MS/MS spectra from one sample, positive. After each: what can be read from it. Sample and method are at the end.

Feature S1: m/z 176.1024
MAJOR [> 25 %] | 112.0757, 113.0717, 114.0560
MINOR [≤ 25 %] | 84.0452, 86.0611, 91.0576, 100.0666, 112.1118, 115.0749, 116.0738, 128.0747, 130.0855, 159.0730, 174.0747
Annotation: C6H14N3O3+; most likely C6H13N3O3 as [M+H]+. No structure assigned. Likely class: Carboxylic acids and derivatives. RT 0.3 min.
Annotated peaks: 114.0560 = C5H8NO2+ (CH6N2O lost); 113.0717 = C5H9N2O+ (CH5NO2 lost); 86.0611 = C4H8NO+ (C2H6N2O2 lost); 84.0452 = C4H6NO+ (C2H8N2O2 lost)
Possible structures for C6H13N3O3 [M+H]+ (probability): Citrulline, NC(=O)NCCCC(N)C(=O)O 38%; not listed 62%

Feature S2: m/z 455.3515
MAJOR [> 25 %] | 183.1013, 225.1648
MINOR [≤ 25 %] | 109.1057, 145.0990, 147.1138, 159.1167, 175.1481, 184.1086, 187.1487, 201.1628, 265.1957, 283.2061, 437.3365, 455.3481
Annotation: The ion is C30H47O3+. RT 5.4 min.
Annotated peaks: 455.3481 = C30H47O3+ precursor; 283.2061 = C20H27O+; 265.1957 = C20H25+; 225.1648 = C17H21+; 187.1487 = C14H19+; 183.1013 = C10H15O3+; 175.1481 = C13H19+; 159.1167 = C12H15+

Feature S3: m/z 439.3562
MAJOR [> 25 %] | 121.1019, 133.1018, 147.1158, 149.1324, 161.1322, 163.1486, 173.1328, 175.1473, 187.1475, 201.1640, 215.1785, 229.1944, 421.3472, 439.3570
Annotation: The ion is C30H47O2+. RT 6.0 min.
Annotated peaks: 439.3570 = C30H47O2+ precursor; 421.3472 = C30H45O+ (H2O lost); 229.1944 = C17H25+; 201.1640 = C15H21+; 187.1475 = C14H19+; 175.1473 = C13H19+; 173.1328 = C13H17+; 163.1486 = C12H19+; 161.1322 = C12H17+; 149.1324 = C11H17+; 133.1018 = C10H13+; 121.1019 = C9H13+

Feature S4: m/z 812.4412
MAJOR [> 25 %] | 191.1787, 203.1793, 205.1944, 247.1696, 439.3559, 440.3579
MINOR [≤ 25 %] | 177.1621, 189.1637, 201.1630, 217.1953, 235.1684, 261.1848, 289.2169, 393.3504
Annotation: C41H66NO15+; most likely C41H62O15 as [M+NH4]+. No structure assigned. Likely class: Prenol lipids. RT 6.0 min.
Annotated peaks: 439.3559 = C30H47O2+; 393.3504 = C29H45+; 289.2169 = C19H29O2+; 261.1848 = C17H25O2+; 247.1696 = C16H23O2+; 235.1684 = C15H23O2+; 217.1953 = C16H25+; 205.1944 = C15H25+; 203.1793 = C15H23+; 201.1630 = C15H21+; 191.1787 = C14H23+; 189.1637 = C14H21+
Possible structures for C41H62O15 [M+NH4]+ (probability): Betavulgaroside IV, CC1(C)CCC2(C(=O)O)CCC3(C)C(=CCC4C5(C)CCC(OC6OC(C(=O)O)C(O)C(OC(OCC(=O)O)C(O)C(=O)O)C6O)C(C)(C)C5CCC43C)C2C1 48%; CC1C(OC2OC(C(=O)O)C(O)C(O)C2OC2OC(C(=O)O)C(O)C(O)C2O)CCC2(C)C1CCC1(C)C2CC=C2C3CC(C)(C(=O)O)CCC3(C)CCC21C 9%; not listed 43%

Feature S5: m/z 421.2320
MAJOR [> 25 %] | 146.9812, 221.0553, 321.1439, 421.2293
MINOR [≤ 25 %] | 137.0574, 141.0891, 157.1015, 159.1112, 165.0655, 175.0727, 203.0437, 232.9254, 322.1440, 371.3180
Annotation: Level 3: C18H39O7P | [M+Na]+ | Tri(butoxyethyl)phosphate or isomer | CCCCOCCOP(=O)(OCCOCCCC)OCCOCCCC. RT 6.7 min.
Annotated peaks: 421.2293 = C18H39NaO7P+ precursor; 321.1439 = C12H27NaO6P+; 221.0553 = C6H15NaO5P+; 203.0437 = C6H13NaO4P+; 146.9812 = C2H5NaO4P+; 141.0891 = C6H14NaO2+

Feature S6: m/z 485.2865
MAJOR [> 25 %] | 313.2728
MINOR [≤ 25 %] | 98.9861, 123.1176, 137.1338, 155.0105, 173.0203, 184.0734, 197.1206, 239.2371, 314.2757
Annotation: C22H45O9P, seen as [M+H]+: LPG 16:0. Compound class: lysophosphatidylglycerol. RT 6.7 min.
Annotated peaks: 313.2728 = C19H37O3+; 239.2371 = C16H31O+; 173.0203 = C3H10O6P+; 155.0105 = C3H8O5P+

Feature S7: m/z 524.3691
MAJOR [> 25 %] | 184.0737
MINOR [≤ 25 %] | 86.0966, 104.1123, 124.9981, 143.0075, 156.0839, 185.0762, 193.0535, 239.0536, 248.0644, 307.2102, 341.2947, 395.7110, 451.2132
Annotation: The ion is C26H55NO7P+. Likely class: Glycerophospholipids. RT 7.2 min.
Annotated peaks: 184.0737 = C5H15NO4P+; 86.0966 = C5H12N+

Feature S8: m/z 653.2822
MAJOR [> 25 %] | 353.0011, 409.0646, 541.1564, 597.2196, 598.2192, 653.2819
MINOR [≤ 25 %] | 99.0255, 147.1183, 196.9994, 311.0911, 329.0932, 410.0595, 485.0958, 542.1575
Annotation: C36H40F3N2O6+ fits the precursor and fragments; [M+H]+ of C36H39F3N2O6. Structure not assigned. RT 8.7 min.
Annotated peaks: 653.2819 = C36H40F3N2O6+ precursor; 597.2196 = C32H32F3N2O6+ (C4H8 lost); 541.1564 = C28H24F3N2O6+; 485.0958 = C24H16F3N2O6+; 311.0911 = C18H15O5+; 147.1183 = C8H16FO+; 99.0255 = C2H5F2O2+

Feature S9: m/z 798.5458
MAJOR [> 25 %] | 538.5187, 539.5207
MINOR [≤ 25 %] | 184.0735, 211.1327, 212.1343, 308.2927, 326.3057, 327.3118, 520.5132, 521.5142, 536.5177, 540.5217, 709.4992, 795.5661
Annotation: C40H81NO12P+; most likely C40H80NO12P as [M+H]+. No structure assigned. RT 8.7 min.
Annotated peaks: 538.5187 = C34H68NO3+; 326.3057 = C20H40NO2+; 211.1327 = C12H19O3+; 184.0735 = C5H15NO4P+

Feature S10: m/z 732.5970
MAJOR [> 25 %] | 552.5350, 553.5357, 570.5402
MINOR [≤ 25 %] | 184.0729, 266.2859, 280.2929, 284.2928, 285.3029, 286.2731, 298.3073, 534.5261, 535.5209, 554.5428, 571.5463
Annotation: C41H82NO9+; most likely C41H81NO9 as [M+H]+. No structure assigned. Likely class: Sphingolipids. RT 9.6 min.
Annotated peaks: 571.5463 = C39H71O2+; 552.5350 = C35H70NO3+; 534.5261 = C35H68NO2+; 286.2731 = C17H36NO2+; 184.0729 = C9H12O4+•

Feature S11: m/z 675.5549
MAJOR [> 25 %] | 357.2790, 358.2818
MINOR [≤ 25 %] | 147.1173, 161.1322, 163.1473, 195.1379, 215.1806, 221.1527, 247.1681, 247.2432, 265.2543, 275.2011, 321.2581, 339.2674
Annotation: The ion is C42H75O6+. Likely class: Steroids and steroid derivatives. RT 9.6 min.
Annotated peaks: 357.2790 = C24H37O2+; 339.2674 = C24H35O+; 321.2581 = C24H33+; 275.2011 = C18H27O2+; 195.1379 = C12H19O2+; 163.1473 = C12H19+; 161.1322 = C12H17+; 147.1173 = C11H15+

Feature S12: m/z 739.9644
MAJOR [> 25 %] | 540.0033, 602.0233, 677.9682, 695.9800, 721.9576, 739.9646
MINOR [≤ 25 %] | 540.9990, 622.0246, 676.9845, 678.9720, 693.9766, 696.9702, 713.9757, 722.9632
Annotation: Formula only (level 4): C24H12BrF2N7O14, [M+H]+. RT 12.5 min.
Annotated peaks: 739.9646 = C24H13BrF2N7O14+ precursor; 721.9576 = C24H11BrF2N7O13+ (H2O lost); 696.9702 = C22H13BrFN7O14+•; 695.9800 = C23H13BrF2N7O12+ (CO2 lost); 622.0246 = C21H10F2N7O14+; 602.0233 = C23H10F2N5O13+

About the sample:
Organism: Mus musculus
Instrument: impact
Study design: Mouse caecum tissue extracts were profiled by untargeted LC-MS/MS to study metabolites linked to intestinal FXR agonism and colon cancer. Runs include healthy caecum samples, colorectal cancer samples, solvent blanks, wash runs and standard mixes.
Health: healthy
Extract: methanol-water (1:1)
Material: caecum tissue
Method: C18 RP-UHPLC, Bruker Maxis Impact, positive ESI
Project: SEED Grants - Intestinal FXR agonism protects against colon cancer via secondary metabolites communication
